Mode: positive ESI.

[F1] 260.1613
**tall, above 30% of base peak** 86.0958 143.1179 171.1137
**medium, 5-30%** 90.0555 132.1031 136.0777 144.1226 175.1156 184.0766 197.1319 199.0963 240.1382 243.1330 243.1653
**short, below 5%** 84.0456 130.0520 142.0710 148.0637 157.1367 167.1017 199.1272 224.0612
C11H22N3O4+; most likely C11H21N3O4 as [M+H]+. No structure assigned. Likely class: Carboxylic acids and derivatives. Eluted at 0.6 min.
Ranked candidates for C11H21N3O4 [M+H]+: Gly-Ile-Ala, CCC(C)C(NC(=O)CN)C(=O)NC(C)C(=O)O 20%; Gly-Leu-Ala, CC(C)CC(NC(=O)CN)C(=O)NC(C)C(=O)O 11%; CCC(C)C(NC(=O)CN)C(=O)NCC(=O)OC 3%; other 66%
Annotated peaks: 243.1330: C11H19N2O4+ (NH3 lost); 199.0963: C10H15O4+ (CH7N3 lost); 167.1017: C5H15N2O4+ (C6H7N lost); 143.1179: C7H15N2O+; 90.0555: C3H8NO2+; 86.0958: C5H12N+

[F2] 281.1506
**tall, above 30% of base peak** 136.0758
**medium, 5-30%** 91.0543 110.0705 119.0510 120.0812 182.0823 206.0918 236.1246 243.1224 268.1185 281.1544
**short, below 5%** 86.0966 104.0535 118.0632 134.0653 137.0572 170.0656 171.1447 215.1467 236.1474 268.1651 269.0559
C14H21N2O4+; most likely C14H20N2O4 as [M+H]+. No structure assigned. Likely class: Carboxylic acids and derivatives. Eluted at 0.6 min.
Annotated peaks: 136.0758: C8H10NO+; 120.0812: C8H10N+; 91.0543: C7H7+; 86.0966: C5H12N+

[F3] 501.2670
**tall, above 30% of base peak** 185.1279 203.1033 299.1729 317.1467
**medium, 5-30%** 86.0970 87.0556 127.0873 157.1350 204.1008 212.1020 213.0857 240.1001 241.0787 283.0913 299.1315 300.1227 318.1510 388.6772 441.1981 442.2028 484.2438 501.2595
C21H37N6O8+; most likely C21H36N6O8 as [M+H]+. No structure assigned. Likely class: Polypeptides. Eluted at 0.7 min.
Annotated peaks: 501.2595: C21H37N6O8+ precursor; 441.1981: C19H29N4O8+ (C2H8N2 lost); 299.1729: C18H23N2O2+; 283.0913: C12H15N2O6+; 240.1001: C15H14NO2+; 213.0857: C9H13N2O4+; 212.1020: C9H14N3O3+; 204.1008: C12H14NO2+; 185.1279: C9H17N2O2+; 127.0873: C6H11N2O+; 87.0556: C3H7N2O+; 86.0970: C5H12N+

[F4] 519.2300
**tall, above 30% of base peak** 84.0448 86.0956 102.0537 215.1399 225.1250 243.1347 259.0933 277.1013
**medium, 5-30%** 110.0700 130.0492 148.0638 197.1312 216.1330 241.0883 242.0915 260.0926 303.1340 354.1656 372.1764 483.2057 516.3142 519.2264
C21H35N4O11+; most likely C21H34N4O11 as [M+H]+. No structure assigned. Likely class: Polypeptides. Eluted at 0.8 min.
Ranked candidates for C21H34N4O11 [M+H]+: CC(C)CC(NC(=O)C(N)CCC(=O)O)C(=O)NC(CCC(=O)O)C(=O)NC(CCC(=O)O)C(=O)O (in silico) 15%; other 85%
Annotated peaks: 519.2264: C21H35N4O11+ precursor; 483.2057: C21H31N4O9+ (2 H2O lost); 372.1764: C16H26N3O7+; 354.1656: C16H24N3O6+; 277.1013: C10H17N2O7+; 260.0926: C14H14NO4+; 259.0933: C10H15N2O6+; 243.1347: C11H19N2O4+; 216.1330: C9H18N3O3+; 215.1399: C10H19N2O3+; 197.1312: C15H17+; 148.0638: C8H8N2O+•; 130.0492: C5H8NO3+; 110.0700: C5H8N3+; 102.0537: C4H8NO2+; 86.0956: C5H12N+; 84.0448: C4H6NO+

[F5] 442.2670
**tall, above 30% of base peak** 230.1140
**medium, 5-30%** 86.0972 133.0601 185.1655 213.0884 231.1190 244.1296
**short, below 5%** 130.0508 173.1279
C20H36N5O6+; most likely C20H35N5O6 as [M+H]+. No structure assigned. Eluted at 0.9 min.
Ranked candidates for C20H35N5O6 [M+H]+: CCC(C)C(N)C(=O)NC(C(=O)N1CCCC1C(=O)NC(CC(N)=O)C(=O)O)C(C)C (in silico) 8%; CC(C)CC(N)C(=O)NC(C(=O)N1CCCC1C(=O)NC(CC(N)=O)C(=O)O)C(C)C (in silico) 4%; other 88%
Annotated peaks: 244.1296: C10H18N3O4+; 185.1655: C10H21N2O+; 133.0601: C4H9N2O3+; 86.0972: C5H12N+

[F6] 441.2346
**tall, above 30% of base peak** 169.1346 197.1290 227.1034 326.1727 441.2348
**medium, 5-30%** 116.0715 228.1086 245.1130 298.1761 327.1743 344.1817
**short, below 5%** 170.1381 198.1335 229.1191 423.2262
C20H33N4O7+; most likely C20H32N4O7 as [M+H]+. No structure assigned. Likely class: Polypeptides. Eluted at 1.0 min.
Ranked candidates for C20H32N4O7 [M+H]+: CC(C)C(NC(=O)C1CCCN1)C(=O)NC(CCC(=O)O)C(=O)N1CCCC1C(=O)O (in silico) 22%; other 78%
Annotated peaks: 441.2348: C20H33N4O7+ precursor; 344.1817: C15H26N3O6+ (C5H7NO lost); 298.1761: C14H24N3O4+; 245.1130: C10H17N2O5+; 227.1034: C10H15N2O4+; 197.1290: C10H17N2O2+

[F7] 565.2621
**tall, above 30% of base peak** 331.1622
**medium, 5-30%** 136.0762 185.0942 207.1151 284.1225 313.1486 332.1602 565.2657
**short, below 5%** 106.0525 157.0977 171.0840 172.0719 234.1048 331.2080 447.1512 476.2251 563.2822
C25H37N6O9+; most likely C25H36N6O9 as [M+H]+. No structure assigned. Likely class: Polypeptides. Eluted at 1.1 min.
Ranked candidates for C25H36N6O9 [M+H]+: CC(N)C(=O)NC(Cc1ccc(O)cc1)C(=O)N1CCCC1C(=O)NC(CO)C(=O)NCC(=O)NC(C)C(=O)O (in silico) 10%; CC(NC(=O)CNC(=O)C(CO)NC(=O)C1CCCN1C(=O)C(C)NC(=O)C(N)Cc1ccc(O)cc1)C(=O)O (in silico) 3%; other 87%
Annotated peaks: 565.2657: C25H37N6O9+ precursor; 332.1602: C17H22N3O4+; 284.1225: C12H18N3O5+; 207.1151: C16H15+; 157.0977: C7H13N2O2+; 136.0762: C8H10NO+

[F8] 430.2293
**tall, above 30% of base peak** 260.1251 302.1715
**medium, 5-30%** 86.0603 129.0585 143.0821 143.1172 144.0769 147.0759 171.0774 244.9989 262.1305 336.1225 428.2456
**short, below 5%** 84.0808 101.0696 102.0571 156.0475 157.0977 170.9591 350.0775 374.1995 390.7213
C18H32N5O7+; most likely C18H31N5O7 as [M+H]+. No structure assigned. Likely class: Carboxylic acids and derivatives. Eluted at 1.4 min.
Annotated peaks: 374.1995: C15H28N5O6+ (C3H4O lost); 171.0774: C10H9N3+•; 157.0977: C7H13N2O2+; 147.0759: C5H11N2O3+; 144.0769: C5H10N3O2+; 143.1172: C7H15N2O+; 143.0821: C6H11N2O2+; 86.0603: C4H8NO+; 84.0808: C5H10N+

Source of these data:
Source given for the study: Homo sapiens
Acquired on: maXis
Study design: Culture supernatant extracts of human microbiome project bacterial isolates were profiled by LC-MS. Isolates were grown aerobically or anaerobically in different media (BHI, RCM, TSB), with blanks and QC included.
Sample metadata: material: culture supernatant; setting: aerobic; medium: brain heart infusion broth; extract: SPE, 100% methanol elution; method: C18 reverse phase, positive ESI, maXis Impact HD; strain: Neisseria sp. F0314
Title: HMP cultures full set
Keywords: bacteria, cultures, gut
